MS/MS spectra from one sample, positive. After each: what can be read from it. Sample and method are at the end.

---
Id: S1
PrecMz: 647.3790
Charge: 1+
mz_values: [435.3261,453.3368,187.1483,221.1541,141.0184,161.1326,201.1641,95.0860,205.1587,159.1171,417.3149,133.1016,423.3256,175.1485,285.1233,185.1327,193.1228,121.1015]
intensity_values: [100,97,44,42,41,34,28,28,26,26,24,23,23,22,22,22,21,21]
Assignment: The ion is C36H55O10+. Eluted at 320 s.
Annotated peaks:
95.0860 C7H11+
121.1015 C9H13+
133.1016 C10H13+
141.0184 C6H5O4+
159.1171 C12H15+
161.1326 C12H17+
175.1485 C13H19+
185.1327 C14H17+
187.1483 C14H19+
193.1228 C12H17O2+
201.1641 C15H21+
205.1587 C14H21O+
221.1541 C14H21O2+
417.3149 C30H41O+
423.3256 C29H43O2+
435.3261 C30H43O2+
453.3368 C30H45O3+

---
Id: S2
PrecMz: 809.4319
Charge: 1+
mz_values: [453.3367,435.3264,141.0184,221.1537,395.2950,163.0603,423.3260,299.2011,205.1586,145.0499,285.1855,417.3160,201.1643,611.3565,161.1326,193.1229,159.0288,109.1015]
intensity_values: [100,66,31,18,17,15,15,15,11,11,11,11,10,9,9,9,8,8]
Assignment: The ion is C42H65O15+. Eluted at 320 s.
Annotated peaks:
109.1015 C8H13+
141.0184 C6H5O4+
145.0499 C6H9O4+
159.0288 C6H7O5+
161.1326 C12H17+
163.0603 C6H11O5+
193.1229 C12H17O2+
201.1643 C15H21+
205.1586 C14H21O+
221.1537 C14H21O2+
285.1855 C19H25O2+
299.2011 C20H27O2+
395.2950 C27H39O2+
417.3160 C30H41O+
423.3260 C29H43O2+
435.3264 C30H43O2+
453.3367 C30H45O3+
611.3565 C36H51O8+

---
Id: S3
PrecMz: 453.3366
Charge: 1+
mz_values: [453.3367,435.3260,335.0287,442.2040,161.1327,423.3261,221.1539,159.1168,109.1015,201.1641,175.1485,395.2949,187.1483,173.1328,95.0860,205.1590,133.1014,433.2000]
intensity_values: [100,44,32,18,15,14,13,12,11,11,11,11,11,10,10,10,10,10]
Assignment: The ion is C30H45O3+. Eluted at 320 s.
Annotated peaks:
95.0860 C7H11+
109.1015 C8H13+
133.1014 C10H13+
159.1168 C12H15+
161.1327 C12H17+
173.1328 C13H17+
175.1485 C13H19+
187.1483 C14H19+
201.1641 C15H21+
205.1590 C14H21O+
221.1539 C14H21O2+
395.2949 C27H39O2+ (C3H6O lost)
423.3261 C29H43O2+ (CH2O lost)
435.3260 C30H43O2+ (H2O lost)
453.3367 C30H45O3+ (precursor)

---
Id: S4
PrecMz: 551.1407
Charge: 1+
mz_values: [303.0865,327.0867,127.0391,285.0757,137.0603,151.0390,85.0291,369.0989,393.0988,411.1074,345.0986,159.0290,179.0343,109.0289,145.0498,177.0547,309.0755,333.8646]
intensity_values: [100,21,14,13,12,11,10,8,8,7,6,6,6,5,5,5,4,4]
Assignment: C25H27O14+; most likely C25H26O14 as [M+H]+. No structure assigned. Eluted at 323 s.
Annotated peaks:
85.0291 C4H5O2+
109.0289 C6H5O2+
127.0391 C6H7O3+
137.0603 C8H9O2+
145.0498 C6H9O4+
151.0390 C8H7O3+
159.0290 C6H7O5+
177.0547 C10H9O3+
179.0343 C9H7O4+
285.0757 C16H13O5+
303.0865 C16H15O6+
309.0755 C18H13O5+
327.0867 C18H15O6+
345.0986 C18H17O7+
369.0989 C20H17O7+
393.0988 C22H17O7+
411.1074 C22H19O8+

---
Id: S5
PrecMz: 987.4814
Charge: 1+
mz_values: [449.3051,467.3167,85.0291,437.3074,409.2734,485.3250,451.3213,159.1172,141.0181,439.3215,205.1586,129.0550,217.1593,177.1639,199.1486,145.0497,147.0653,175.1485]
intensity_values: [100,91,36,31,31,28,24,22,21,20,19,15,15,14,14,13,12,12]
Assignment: C48H75O21+; most likely C48H74O21 as [M+H]+. No structure assigned. Eluted at 324 s.
Annotated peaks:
85.0291 C4H5O2+
129.0550 C6H9O3+
141.0181 C6H5O4+
145.0497 C6H9O4+
147.0653 C6H11O4+
159.1172 C12H15+
175.1485 C13H19+
177.1639 C13H21+
199.1486 C15H19+
205.1586 C14H21O+
217.1593 C15H21O+
409.2734 C27H37O3+
437.3074 C29H41O3+
439.3215 C29H43O3+
449.3051 C30H41O3+
451.3213 C30H43O3+
467.3167 C30H43O4+
485.3250 C30H45O5+

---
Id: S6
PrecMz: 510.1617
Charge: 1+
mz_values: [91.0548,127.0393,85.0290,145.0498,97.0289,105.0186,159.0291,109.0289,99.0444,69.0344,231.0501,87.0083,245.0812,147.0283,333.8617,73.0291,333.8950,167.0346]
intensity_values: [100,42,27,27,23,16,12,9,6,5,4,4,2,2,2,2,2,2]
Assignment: C23H28NO12+; most likely C23H24O12 as [M+NH4]+. No structure assigned. Eluted at 326 s.
Annotated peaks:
69.0344 C4H5O+
85.0290 C4H5O2+
91.0548 C7H7+
97.0289 C5H5O2+
99.0444 C5H7O2+
105.0186 C3H5O4+
109.0289 C6H5O2+
127.0393 C6H7O3+
145.0498 C6H9O4+
159.0291 C6H7O5+
231.0501 C9H11O7+

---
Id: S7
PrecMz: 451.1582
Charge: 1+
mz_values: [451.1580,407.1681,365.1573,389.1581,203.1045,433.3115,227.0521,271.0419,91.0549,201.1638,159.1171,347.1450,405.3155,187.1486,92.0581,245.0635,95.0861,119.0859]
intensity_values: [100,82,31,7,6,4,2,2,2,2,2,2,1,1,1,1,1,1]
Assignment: C20H28NaO10+; most likely C20H28O10 as [M+Na]+. No structure assigned. Eluted at 327 s.
Annotated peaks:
203.1045 C11H16NaO2+
365.1573 C17H26NaO7+ (C3H2O3 lost)
389.1581 C19H26NaO7+ (CH2O3 lost)
407.1681 C19H28NaO8+ (CO2 lost)
451.1580 C20H28NaO10+ (precursor)

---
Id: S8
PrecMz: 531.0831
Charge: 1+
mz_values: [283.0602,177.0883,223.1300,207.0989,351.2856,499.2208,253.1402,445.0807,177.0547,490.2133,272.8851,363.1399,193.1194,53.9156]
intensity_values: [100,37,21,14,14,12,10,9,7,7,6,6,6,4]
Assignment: No confident match or formula. Eluted at 327 s.

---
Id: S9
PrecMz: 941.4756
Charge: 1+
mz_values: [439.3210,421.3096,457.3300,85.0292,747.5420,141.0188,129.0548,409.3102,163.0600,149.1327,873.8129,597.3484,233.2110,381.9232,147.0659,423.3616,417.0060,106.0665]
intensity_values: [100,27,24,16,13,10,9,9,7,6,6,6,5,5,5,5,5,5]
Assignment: C47H73O19+; most likely C47H72O19 as [M+H]+. No structure assigned. Eluted at 327 s.
Annotated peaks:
85.0292 C4H5O2+
129.0548 C6H9O3+
141.0188 C6H5O4+
147.0659 C6H11O4+
149.1327 C11H17+
163.0600 C6H11O5+
233.2110 C13H29O3+
409.3102 C28H41O2+
421.3096 C29H41O2+
423.3616 C30H47O+
439.3210 C29H43O3+
457.3300 C29H45O4+
597.3484 C28H53O13+
Structure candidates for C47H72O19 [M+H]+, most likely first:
CC1OC(OC2C(O)C(C(=O)O)OC(OC3CCC4(C)C(CCC5(C)C4CC=C4C6CC(C)(C)C(O)CC6C(=O)CC45C)C3(C)C=O)C2OC2OC(CO)C(O)C(O)C2O)C(O)C(O)C1O 0.13
none of these 0.87

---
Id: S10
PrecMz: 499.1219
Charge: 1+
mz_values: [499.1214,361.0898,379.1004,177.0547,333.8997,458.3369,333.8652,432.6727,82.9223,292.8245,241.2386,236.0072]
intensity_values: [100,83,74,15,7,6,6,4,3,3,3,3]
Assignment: C23H24NaO11+; most likely C23H24O11 as [M+Na]+. No structure assigned. Likely class: Cinnamic acids and derivatives. Eluted at 328 s.
Annotated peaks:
177.0547 C10H9O3+
361.0898 C16H18NaO8+
379.1004 C16H20NaO9+
499.1214 C23H24NaO11+ (precursor)
Structure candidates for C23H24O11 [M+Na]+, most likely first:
COc1cc(C=CC(=O)OCC2OC(Oc3ccccc3C(=O)O)C(O)C(O)C2O)ccc1O 0.49
none of these 0.51

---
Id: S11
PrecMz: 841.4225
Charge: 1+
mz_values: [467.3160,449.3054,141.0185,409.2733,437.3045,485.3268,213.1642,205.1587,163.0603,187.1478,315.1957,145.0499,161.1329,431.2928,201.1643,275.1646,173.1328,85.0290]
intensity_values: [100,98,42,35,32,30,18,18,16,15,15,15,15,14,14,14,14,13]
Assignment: C42H65O17+; most likely C42H64O17 as [M+H]+. No structure assigned. Eluted at 330 s.
Annotated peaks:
85.0290 C4H5O2+
141.0185 C6H5O4+
145.0499 C6H9O4+
161.1329 C12H17+
163.0603 C6H11O5+
173.1328 C13H17+
187.1478 C14H19+
201.1643 C15H21+
205.1587 C14H21O+
213.1642 C16H21+
275.1646 C17H23O3+
315.1957 C20H27O3+
409.2733 C27H37O3+
431.2928 C30H39O2+
437.3045 C29H41O3+
449.3054 C30H41O3+
467.3160 C30H43O4+
485.3268 C30H45O5+
Structure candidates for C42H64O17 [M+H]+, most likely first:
CC1(C(=O)O)CC(=O)C2(C)CCC3(C)C(=CC(O)C4C5(C)CCC(OC6OC(C(=O)O)C(O)C(O)C6OC6OC(CO)C(O)C(O)C6O)C(C)(CO)C5CCC43C)C2C1 0.10
none of these 0.90

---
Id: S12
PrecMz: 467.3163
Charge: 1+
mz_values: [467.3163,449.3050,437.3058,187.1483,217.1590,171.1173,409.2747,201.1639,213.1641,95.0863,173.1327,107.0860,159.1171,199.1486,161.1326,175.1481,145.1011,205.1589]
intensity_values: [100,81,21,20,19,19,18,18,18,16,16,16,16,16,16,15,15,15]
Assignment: The ion is C30H43O4+. Possibly formed in the source. Eluted at 330 s.
Annotated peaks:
95.0863 C7H11+
107.0860 C8H11+
145.1011 C11H13+
159.1171 C12H15+
161.1326 C12H17+
171.1173 C13H15+
173.1327 C13H17+
175.1481 C13H19+
187.1483 C14H19+
199.1486 C15H19+
201.1639 C15H21+
205.1589 C14H21O+
213.1641 C16H21+
217.1590 C15H21O+
409.2747 C27H37O3+ (C3H6O lost)
437.3058 C29H41O3+ (CH2O lost)
449.3050 C30H41O3+ (H2O lost)
467.3163 C30H43O4+ (precursor)

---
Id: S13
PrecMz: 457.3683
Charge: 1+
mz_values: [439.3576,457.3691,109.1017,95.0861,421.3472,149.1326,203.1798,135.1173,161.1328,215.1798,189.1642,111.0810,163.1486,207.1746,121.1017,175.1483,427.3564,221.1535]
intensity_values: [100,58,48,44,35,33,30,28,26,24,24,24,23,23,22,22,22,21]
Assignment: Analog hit: Allobetulin | CC1(C)CCC23CCC4(C)C(CCC5C6(C)CCC(O)C(C)(C)C6CCC54C)C2C1OC3 | [M+H]+ | delta +13.9793 | +O -H2. (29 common, 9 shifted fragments) Ion C30H49O3+, neutral C30H48O3. Most simply CH2 oxidized to a carbonyl, position undetermined. Treat the relationship as a lead only. Eluted at 330 s.
Annotated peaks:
95.0861 C7H11+
109.1017 C8H13+
111.0810 C7H11O+
121.1017 C9H13+
135.1173 C10H15+
149.1326 C11H17+
161.1328 C12H17+
163.1486 C12H19+
175.1483 C13H19+
189.1642 C14H21+
203.1798 C15H23+
207.1746 C14H23O+
215.1798 C16H23+
221.1535 C14H21O2+
421.3472 C30H45O+ (2 H2O lost)
427.3564 C29H47O2+ (CH2O lost)
439.3576 C30H47O2+ (H2O lost)
457.3691 C30H49O3+ (precursor)

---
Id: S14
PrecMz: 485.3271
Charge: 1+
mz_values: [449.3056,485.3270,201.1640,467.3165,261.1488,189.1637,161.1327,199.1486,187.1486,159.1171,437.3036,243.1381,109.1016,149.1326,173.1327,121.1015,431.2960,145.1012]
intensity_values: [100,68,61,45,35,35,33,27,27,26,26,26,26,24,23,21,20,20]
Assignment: The ion is C30H45O5+. Eluted at 333 s.
Annotated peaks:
109.1016 C8H13+
121.1015 C9H13+
145.1012 C11H13+
149.1326 C11H17+
159.1171 C12H15+
161.1327 C12H17+
173.1327 C13H17+
187.1486 C14H19+
189.1637 C14H21+
199.1486 C15H19+
201.1640 C15H21+
243.1381 C16H19O2+
261.1488 C16H21O3+
431.2960 C30H39O2+ (3 H2O lost)
437.3036 C29H41O3+ (CH4O2 lost)
449.3056 C30H41O3+ (2 H2O lost)
467.3165 C30H43O4+ (H2O lost)
485.3270 C30H45O5+ (precursor)

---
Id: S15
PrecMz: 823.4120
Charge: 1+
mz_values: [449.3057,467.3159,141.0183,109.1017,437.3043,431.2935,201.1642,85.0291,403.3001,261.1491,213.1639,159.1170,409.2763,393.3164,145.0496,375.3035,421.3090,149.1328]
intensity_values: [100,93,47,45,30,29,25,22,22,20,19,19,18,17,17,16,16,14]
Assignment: The ion is C42H63O16+. Eluted at 333 s.
Annotated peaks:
85.0291 C4H5O2+
109.1017 C8H13+
141.0183 C6H5O4+
145.0496 C6H9O4+
149.1328 C11H17+
159.1170 C12H15+
201.1642 C15H21+
213.1639 C16H21+
261.1491 C16H21O3+
375.3035 C28H39+
393.3164 C28H41O+
403.3001 C29H39O+
421.3090 C29H41O2+
431.2935 C30H39O2+
437.3043 C29H41O3+
449.3057 C30H41O3+
467.3159 C30H43O4+
Structure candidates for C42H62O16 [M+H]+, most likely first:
CC1(C(=O)O)CC(=O)C2(C)CCC3(C)C(=C2C1)C=CC1C2(C)CCC(OC4OC(C(=O)O)C(O)C(O)C4OC4OC(CO)C(O)C(O)C4O)C(C)(CO)C2CCC13C (in silico) 0.11
none of these 0.89

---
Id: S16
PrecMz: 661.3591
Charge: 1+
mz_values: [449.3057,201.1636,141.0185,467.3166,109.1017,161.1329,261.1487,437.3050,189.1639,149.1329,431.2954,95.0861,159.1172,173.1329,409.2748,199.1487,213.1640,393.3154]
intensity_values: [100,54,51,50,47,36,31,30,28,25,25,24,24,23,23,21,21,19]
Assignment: The ion is C36H53O11+. Eluted at 334 s.
Annotated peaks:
95.0861 C7H11+
109.1017 C8H13+
141.0185 C6H5O4+
149.1329 C11H17+
159.1172 C12H15+
161.1329 C12H17+
173.1329 C13H17+
189.1639 C14H21+
199.1487 C15H19+
201.1636 C15H21+
213.1640 C16H21+
261.1487 C16H21O3+
393.3154 C28H41O+
409.2748 C27H37O3+
431.2954 C30H39O2+
437.3050 C29H41O3+
449.3057 C30H41O3+
467.3166 C30H43O4+

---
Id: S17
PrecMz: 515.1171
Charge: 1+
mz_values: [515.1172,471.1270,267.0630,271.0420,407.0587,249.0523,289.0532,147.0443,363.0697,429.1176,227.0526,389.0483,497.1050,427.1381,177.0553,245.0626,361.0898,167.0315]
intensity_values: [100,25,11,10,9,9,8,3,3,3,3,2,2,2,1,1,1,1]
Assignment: C23H24NaO12+; most likely C23H24O12 as [M+Na]+. No structure assigned. Eluted at 334 s.
Annotated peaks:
147.0443 C9H7O2+
167.0315 C6H8NaO4+
177.0553 C10H9O3+
227.0526 C8H12NaO6+
245.0626 C8H14NaO7+
249.0523 C14H10NaO3+
267.0630 C14H12NaO4+
271.0420 C9H12NaO8+
289.0532 C9H14NaO9+
361.0898 C16H18NaO8+
389.0483 C16H14NaO10+
407.0587 C16H16NaO11+
471.1270 C22H24NaO10+ (CO2 lost)
497.1050 C23H22NaO11+ (H2O lost)
515.1172 C23H24NaO12+ (precursor)
Structure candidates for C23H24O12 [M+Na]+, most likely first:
O=C(O)CC(=O)OCC1OC(Oc2cccc(O)c2C(=O)OCc2ccccc2)C(O)C(O)C1O (in silico) 0.16
none of these 0.84

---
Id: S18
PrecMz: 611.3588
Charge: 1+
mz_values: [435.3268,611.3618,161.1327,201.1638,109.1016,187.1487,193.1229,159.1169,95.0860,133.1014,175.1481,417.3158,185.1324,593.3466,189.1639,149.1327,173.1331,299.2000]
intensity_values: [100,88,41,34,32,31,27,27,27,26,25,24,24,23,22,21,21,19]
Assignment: The ion is C36H51O8+. Another ion of the same compound would help confirm this. Eluted at 340 s.
Annotated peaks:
95.0860 C7H11+
109.1016 C8H13+
133.1014 C10H13+
149.1327 C11H17+
159.1169 C12H15+
161.1327 C12H17+
173.1331 C13H17+
175.1481 C13H19+
185.1324 C14H17+
187.1487 C14H19+
189.1639 C14H21+
193.1229 C12H17O2+
201.1638 C15H21+
299.2000 C20H27O2+
417.3158 C30H41O+
435.3268 C30H43O2+
593.3466 C36H49O7+ (H2O lost)
611.3618 C36H51O8+ (precursor)

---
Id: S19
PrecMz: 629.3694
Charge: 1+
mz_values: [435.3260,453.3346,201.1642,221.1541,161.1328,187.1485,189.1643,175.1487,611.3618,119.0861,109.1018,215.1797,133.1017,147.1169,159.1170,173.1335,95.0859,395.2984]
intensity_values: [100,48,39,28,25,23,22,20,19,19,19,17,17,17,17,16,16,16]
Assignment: The ion is C36H53O9+. Eluted at 340 s.
Annotated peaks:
95.0859 C7H11+
109.1018 C8H13+
119.0861 C9H11+
133.1017 C10H13+
147.1169 C11H15+
159.1170 C12H15+
161.1328 C12H17+
173.1335 C13H17+
175.1487 C13H19+
187.1485 C14H19+
189.1643 C14H21+
201.1642 C15H21+
215.1797 C16H23+
221.1541 C14H21O2+
435.3260 C30H43O2+
453.3346 C30H45O3+

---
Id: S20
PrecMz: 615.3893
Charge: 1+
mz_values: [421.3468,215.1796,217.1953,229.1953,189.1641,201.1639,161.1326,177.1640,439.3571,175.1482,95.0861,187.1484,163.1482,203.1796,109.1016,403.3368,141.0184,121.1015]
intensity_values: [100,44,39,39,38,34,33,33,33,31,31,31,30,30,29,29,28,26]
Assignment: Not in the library, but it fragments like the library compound (CC(=O)OCC1(C)C(OC(C)=O)CCC2(C)CC3CCC4=C(CC(=O)C5C4(C)CCC(OC(C)=O)C5(C)C)CC3(C)CC21) offset by +15.9949 = +O. 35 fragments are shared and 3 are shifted. Formula C36H54O8, [M+H]+. Most simply an extra oxygen (hydroxylated or oxidized form), position undetermined. The scaffold is a hypothesis. Eluted at 347 s.
Annotated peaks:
95.0861 C7H11+
109.1016 C8H13+
121.1015 C9H13+
141.0184 C6H5O4+
161.1326 C12H17+
163.1482 C12H19+
175.1482 C13H19+
177.1640 C13H21+
187.1484 C14H19+
189.1641 C14H21+
201.1639 C15H21+
203.1796 C15H23+
215.1796 C16H23+
217.1953 C16H25+
229.1953 C17H25+
421.3468 C30H45O+
439.3571 C30H47O2+

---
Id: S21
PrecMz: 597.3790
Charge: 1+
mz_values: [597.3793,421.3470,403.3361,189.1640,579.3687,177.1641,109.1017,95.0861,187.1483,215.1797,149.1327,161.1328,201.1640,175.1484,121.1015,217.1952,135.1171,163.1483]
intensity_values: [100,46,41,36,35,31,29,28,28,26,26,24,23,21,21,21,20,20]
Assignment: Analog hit: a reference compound | CC(=O)OCC1(C)C(OC(C)=O)CCC2(C)CC3CCC4C(=CC(=O)C5C(C)(C)C(OC(C)=O)CCC45C)CC3(C)CC21 | [M+H]+ | delta -2.0157 | -H2. (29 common, 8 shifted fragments) That gives C36H52O7 ([M+H]+). Reads as two fewer hydrogens (one more ring or double bond). The formula is firmer than the structure. Eluted at 347 s.
Annotated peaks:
95.0861 C7H11+
109.1017 C8H13+
121.1015 C9H13+
135.1171 C10H15+
149.1327 C11H17+
161.1328 C12H17+
163.1483 C12H19+
175.1484 C13H19+
177.1641 C13H21+
187.1483 C14H19+
189.1640 C14H21+
201.1640 C15H21+
215.1797 C16H23+
217.1952 C16H25+
403.3361 C30H43+
421.3470 C30H45O+
579.3687 C36H51O6+ (H2O lost)
597.3793 C36H53O7+ (precursor)

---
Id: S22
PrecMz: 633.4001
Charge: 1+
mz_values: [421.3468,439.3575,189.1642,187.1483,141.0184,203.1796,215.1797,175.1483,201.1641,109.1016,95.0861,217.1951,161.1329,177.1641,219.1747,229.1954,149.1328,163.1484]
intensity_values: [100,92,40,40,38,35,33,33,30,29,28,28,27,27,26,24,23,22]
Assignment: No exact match. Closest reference: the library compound, CC(=O)OCC1(C)C(OC(C)=O)CCC2(C)CC3CCC4=C(CC(=O)C5C4(C)CCC(OC(C)=O)C5(C)C)CC3(C)CC21 ([M+H]+ 599.3942), shifted by +34.0055 (+H2O2). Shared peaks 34, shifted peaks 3. So [M+H]+ of C36H56O9. The scaffold is a hypothesis. Eluted at 347 s.
Annotated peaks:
95.0861 C7H11+
109.1016 C8H13+
141.0184 C6H5O4+
149.1328 C11H17+
161.1329 C12H17+
163.1484 C12H19+
175.1483 C13H19+
177.1641 C13H21+
187.1483 C14H19+
189.1642 C14H21+
201.1641 C15H21+
203.1796 C15H23+
215.1797 C16H23+
217.1951 C16H25+
219.1747 C15H23O+
229.1954 C17H25+
439.3575 C30H47O2+

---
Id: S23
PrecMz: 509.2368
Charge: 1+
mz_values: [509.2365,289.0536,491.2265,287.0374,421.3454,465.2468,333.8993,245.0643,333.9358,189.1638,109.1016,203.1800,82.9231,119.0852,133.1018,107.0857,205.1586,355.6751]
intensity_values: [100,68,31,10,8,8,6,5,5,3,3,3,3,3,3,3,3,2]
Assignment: C24H38NaO10+; most likely C24H38O10 as [M+Na]+. No structure assigned. Eluted at 352 s.
Annotated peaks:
109.1016 C8H13+
189.1638 C14H21+
203.1800 C15H23+
245.0643 C8H14NaO7+
287.0374 C9H12NaO9+
289.0536 C9H14NaO9+
465.2468 C23H38NaO8+ (CO2 lost)
491.2265 C24H36NaO9+ (H2O lost)
509.2365 C24H38NaO10+ (precursor)

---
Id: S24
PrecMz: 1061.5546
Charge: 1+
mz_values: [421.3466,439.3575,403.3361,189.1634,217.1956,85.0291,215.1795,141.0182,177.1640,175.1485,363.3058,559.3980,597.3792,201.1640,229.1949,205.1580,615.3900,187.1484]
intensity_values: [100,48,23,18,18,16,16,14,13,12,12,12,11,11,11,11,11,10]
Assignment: C52H85O22+; most likely C52H84O22 as [M+H]+. No structure assigned. Eluted at 352 s.
Annotated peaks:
85.0291 C4H5O2+
141.0182 C6H5O4+
175.1485 C13H19+
177.1640 C13H21+
187.1484 C14H19+
189.1634 C14H21+
201.1640 C15H21+
205.1580 C14H21O+
215.1795 C16H23+
217.1956 C16H25+
229.1949 C17H25+
363.3058 C27H39+
403.3361 C30H43+
421.3466 C30H45O+
439.3575 C30H47O2+
597.3792 C36H53O7+
615.3900 C36H55O8+

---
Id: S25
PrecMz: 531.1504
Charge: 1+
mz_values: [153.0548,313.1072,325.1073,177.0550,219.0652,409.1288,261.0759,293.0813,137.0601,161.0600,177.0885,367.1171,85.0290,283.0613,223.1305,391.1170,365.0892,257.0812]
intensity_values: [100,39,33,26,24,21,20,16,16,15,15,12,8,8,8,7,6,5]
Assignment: The ion is C26H27O12+. Eluted at 354 s.
Annotated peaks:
85.0290 C4H5O2+
137.0601 C8H9O2+
153.0548 C8H9O3+
161.0600 C10H9O2+
177.0550 C10H9O3+
219.0652 C12H11O4+
257.0812 C15H13O4+
261.0759 C14H13O5+
283.0613 C16H11O5+
293.0813 C18H13O4+
313.1072 C18H17O5+
325.1073 C19H17O5+
367.1171 C21H19O6+
391.1170 C23H19O6+
409.1288 C23H21O7+

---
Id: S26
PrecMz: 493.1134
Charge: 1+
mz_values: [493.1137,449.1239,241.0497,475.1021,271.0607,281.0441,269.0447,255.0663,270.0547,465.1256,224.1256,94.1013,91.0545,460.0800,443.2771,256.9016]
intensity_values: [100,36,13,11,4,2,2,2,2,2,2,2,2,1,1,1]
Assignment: Tentative composition C26H21O10+. Eluted at 356 s.
Annotated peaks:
91.0545 C7H7+
241.0497 C14H9O4+
255.0663 C15H11O4+
269.0447 C15H9O5+
271.0607 C15H11O5+
281.0441 C16H9O5+
449.1239 C25H21O8+ (CO2 lost)
475.1021 C26H19O9+ (H2O lost)
493.1137 C26H21O10+ (precursor)

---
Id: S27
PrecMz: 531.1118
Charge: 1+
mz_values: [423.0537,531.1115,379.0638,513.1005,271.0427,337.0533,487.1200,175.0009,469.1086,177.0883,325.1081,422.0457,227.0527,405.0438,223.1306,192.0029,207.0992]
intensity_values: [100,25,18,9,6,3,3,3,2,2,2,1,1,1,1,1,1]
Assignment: C23H24NaO13+; most likely C23H24O13 as [M+Na]+. No structure assigned. Eluted at 357 s.
Annotated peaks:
271.0427 C9H12NaO8+
379.0638 C15H16NaO10+
423.0537 C16H16NaO12+
513.1005 C23H22NaO12+ (H2O lost)
531.1115 C23H24NaO13+ (precursor)

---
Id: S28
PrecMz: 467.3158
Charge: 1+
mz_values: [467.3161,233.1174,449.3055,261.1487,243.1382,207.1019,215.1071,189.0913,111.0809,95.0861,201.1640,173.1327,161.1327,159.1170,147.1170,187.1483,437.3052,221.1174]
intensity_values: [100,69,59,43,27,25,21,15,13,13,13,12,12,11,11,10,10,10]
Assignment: The ion is C30H43O4+. Possibly formed in the source. Eluted at 358 s.
Annotated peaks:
95.0861 C7H11+
111.0809 C7H11O+
147.1170 C11H15+
159.1170 C12H15+
161.1327 C12H17+
173.1327 C13H17+
187.1483 C14H19+
189.0913 C12H13O2+
201.1640 C15H21+
207.1019 C12H15O3+
215.1071 C14H15O2+
221.1174 C13H17O3+
233.1174 C14H17O3+
243.1382 C16H19O2+
261.1487 C16H21O3+
437.3052 C29H41O3+ (CH2O lost)
449.3055 C30H41O3+ (H2O lost)
467.3161 C30H43O4+ (precursor)

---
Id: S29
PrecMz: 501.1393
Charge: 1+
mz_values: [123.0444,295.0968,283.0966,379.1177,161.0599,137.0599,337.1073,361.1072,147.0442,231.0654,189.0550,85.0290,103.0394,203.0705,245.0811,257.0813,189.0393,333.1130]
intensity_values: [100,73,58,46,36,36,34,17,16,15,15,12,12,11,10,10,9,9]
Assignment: The ion is C25H25O11+. Likely class: Isoflavonoids. Eluted at 358 s.
Annotated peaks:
85.0290 C4H5O2+
103.0394 C4H7O3+
123.0444 C7H7O2+
137.0599 C8H9O2+
147.0442 C9H7O2+
161.0599 C10H9O2+
189.0393 C7H9O6+
189.0550 C11H9O3+
203.0705 C12H11O3+
231.0654 C13H11O4+
245.0811 C14H13O4+
257.0813 C15H13O4+
283.0966 C17H15O4+
295.0968 C18H15O4+
333.1130 C21H17O4+
337.1073 C20H17O5+
361.1072 C22H17O5+
379.1177 C22H19O6+

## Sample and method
Organism: Melilotus officinalis
Mass spectrometer: Orbitrap Fusion
This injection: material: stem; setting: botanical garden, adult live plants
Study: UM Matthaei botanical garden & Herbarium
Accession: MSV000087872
